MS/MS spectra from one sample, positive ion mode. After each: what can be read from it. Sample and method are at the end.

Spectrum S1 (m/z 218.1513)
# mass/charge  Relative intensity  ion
50.0155  370  C4H2+•
51.0188  105
51.0233  607  C4H3+ (loss of C8H18NNaO)
52.0267  151
53.0025  27
53.0389  387  C4H5+ (loss of C8H16NNaO)
54.0423  136
56.9651  147
57.0701  102  C4H9+ (loss of C8H12NNaO)
77.0387  75  C6H5+ (loss of C6H16NNaO)
95.0491  1000  C6H7O+ (loss of C6H14NNa)
96.0525  340
105.0446  179
106.0481  99
141.0005  268
142.9962  149
143.9995  175
160.0229  120
161.0267  166
172.9520  27
218.1516  601  C12H21NNaO+ (precursor)
What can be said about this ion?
The ion is C12H21NNaO+. Another ion of the same compound would help confirm this. Eluted at 9.9 min.

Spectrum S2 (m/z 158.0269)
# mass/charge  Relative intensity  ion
50.0155  390  C4H2+•
51.0233  313  C4H3+ (loss of C2H5NO2S)
53.0025  72
53.0389  459  C4H5+ (loss of C2H3NO2S)
55.9348  28
57.0702  212
65.0023  20  C4HO+ (loss of C2H7NOS)
77.0387  166  C6H5+ (loss of H3NO2S)
81.0333  29  C5H5O+ (loss of CH3NOS)
95.0491  1000  C6H7O+ (loss of HNOS)
96.0525  31
97.0075  31
102.0914  325
105.0447  169
125.0026  30
141.0006  261
142.0042  21
Identity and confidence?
[M+H]+ of C6H7NO2S. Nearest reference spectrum Benzenesulfonamide, NS(=O)(=O)c1ccccc1; the fit is partial, so an isomer is as likely. Eluted at 10.0 min.

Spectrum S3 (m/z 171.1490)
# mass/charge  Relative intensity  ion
50.0156  36
53.0026  94  C3HO+ (loss of C6H18N2)
53.0389  69  C4H5+ (loss of C5H14N2O)
55.0182  32
55.0546  657  C4H7+ (loss of C5H12N2O)
55.9347  167
56.9651  64
57.0702  83  C4H9+ (loss of C5H10N2O)
60.9580  38
69.0699  162  C5H9+ (loss of C4H10N2O)
71.9294  81
72.0444  1000  C3H6NO+ (loss of C6H13N)
83.0855  219  C6H11+ (loss of C3H8N2O)
88.9524  36
89.0709  554  C3H9N2O+ (loss of C6H10)
95.0492  85
97.0075  66
100.0759  28
125.9609  76
146.9604  32
148.9771  113
171.1485  612  C9H19N2O+ (precursor)
Which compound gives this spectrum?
Likely formula C9H18N2O ([M+H]+, ion C9H19N2O+). Eluted at 10.0 min.
Ranked candidates for C9H18N2O [M+H]+: 3-Cyclohexyl-1,1-dimethylurea, CN(C)C(=O)NC1CCCCC1 39%; something else 61%

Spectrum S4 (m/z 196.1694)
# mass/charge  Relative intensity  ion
53.0025  15  C3HO+ (loss of C9H21N)
53.0388  8  C4H5+ (loss of C8H17NO)
55.0182  36  C3H3O+ (loss of C9H19N)
55.0545  144  C4H7+ (loss of C8H15NO)
55.9347  12
56.0498  13  C3H6N+ (loss of C9H16O)
57.0702  17  C4H9+ (loss of C8H13NO)
67.0543  130  C5H7+ (loss of C7H15NO)
69.0701  45  C5H9+ (loss of C7H13NO)
70.0653  13  C4H8N+ (loss of C8H14O)
72.9370  10
79.0544  50  C6H7+ (loss of C6H15NO)
81.0699  109  C6H9+ (loss of C6H13NO)
83.0857  18  C6H11+ (loss of C6H11NO)
84.0444  68  C4H6NO+ (loss of C8H16)
91.0540  39  C7H7+ (loss of C5H15NO)
91.9246  16
93.0699  17  C7H9+ (loss of C5H13NO)
95.0853  65  C7H11+ (loss of C5H11NO)
105.0697  10  C8H9+ (loss of C4H13NO)
177.2207  8
196.1697  1000  C12H22NO+ (precursor)
What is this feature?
The ion is C12H22NO+. Eluted at 10.1 min.

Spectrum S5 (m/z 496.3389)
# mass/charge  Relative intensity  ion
56.0498  85  C3H6N+
58.0654  46  C3H8N+
60.0810  247  C3H10N+
71.0730  339
86.0964  333  C5H12N+
98.9842  290  H4O4P+
104.1070  1000  C5H14NO+
105.1104  21
124.9998  116  C2H6O4P+
184.0734  896  C5H15NO4P+
313.2714  21
478.3301  21
496.3398  614  C24H51NO7P+ (precursor)
What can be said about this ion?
Fragments are those of a lysophosphatidylcholine. Mass fits LPC 16:0, C24H50NO7P, as [M+H]+. Eluted at 10.1 min.

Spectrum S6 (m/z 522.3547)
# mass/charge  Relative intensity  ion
55.0546  53  C4H7+
56.0498  64  C3H6N+
58.0393  29
58.0654  52  C3H8N+
60.0810  241  C3H10N+
71.0730  287
86.0964  400  C5H12N+
98.9842  260  H4O4P+
104.1070  1000  C5H14NO+
105.1104  34
124.9999  147  C2H6O4P+
184.0734  925  C5H15NO4P+
185.0770  35
504.3434  45  C26H51NO6P+ (loss of H2O)
522.3555  620  C26H53NO7P+ (precursor)
Which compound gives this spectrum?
LPC 18:1, C26H52NO7P, [M+H]+; lysophosphatidylcholine by its class-specific fragments. The chain is known only by its carbons and double bonds. Eluted at 10.2 min.

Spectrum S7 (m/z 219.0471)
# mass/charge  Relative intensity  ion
50.0155  397  C4H2+•
51.0233  486  C4H3+ (loss of C8H8O2S)
53.0026  50  C3HO+ (loss of C9H10OS)
53.0390  399  C4H5+ (loss of C8H6O2S)
56.9651  206
57.0702  58
73.0697  38
95.0491  1000  C6H7O+ (loss of C6H4OS)
96.0525  49
141.0003  350  C6H5O2S+ (loss of C6H6)
219.0473  306  C12H11O2S+ (precursor)
Best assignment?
[M+H]+ of C12H10O2S: Diphenylsulfone, O=S(=O)(c1ccccc1)c1ccccc1. Likely class: Benzene and substituted derivatives. Eluted at 10.4 min.
Ranked candidates for C12H10O2S [M+H]+: Diphenylsulfone, O=S(=O)(c1ccccc1)c1ccccc1 93%; something else 7%

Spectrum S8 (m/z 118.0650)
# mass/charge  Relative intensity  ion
50.0156  587  C4H2+•
51.0233  922  C4H3+ (loss of C4H5N)
52.0267  26
53.0026  104
53.0389  423  C4H5+ (loss of C4H3N)
56.9651  25
58.0654  247
65.0024  143
72.0809  23
74.0148  21
77.0386  245  C6H5+ (loss of C2H3N)
77.8702  25
91.0540  44  C7H7+ (loss of HCN)
91.9221  29
95.0491  877
96.0522  31
105.0446  196
118.0651  1000  C8H8N+ (precursor)
Annotation?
The ion is C8H8N+. Eluted at 10.4 min.

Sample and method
Organism: Homo sapiens
Instrument: Q Exactive
Material: plasma
Clinical group: first episode psychosis
Data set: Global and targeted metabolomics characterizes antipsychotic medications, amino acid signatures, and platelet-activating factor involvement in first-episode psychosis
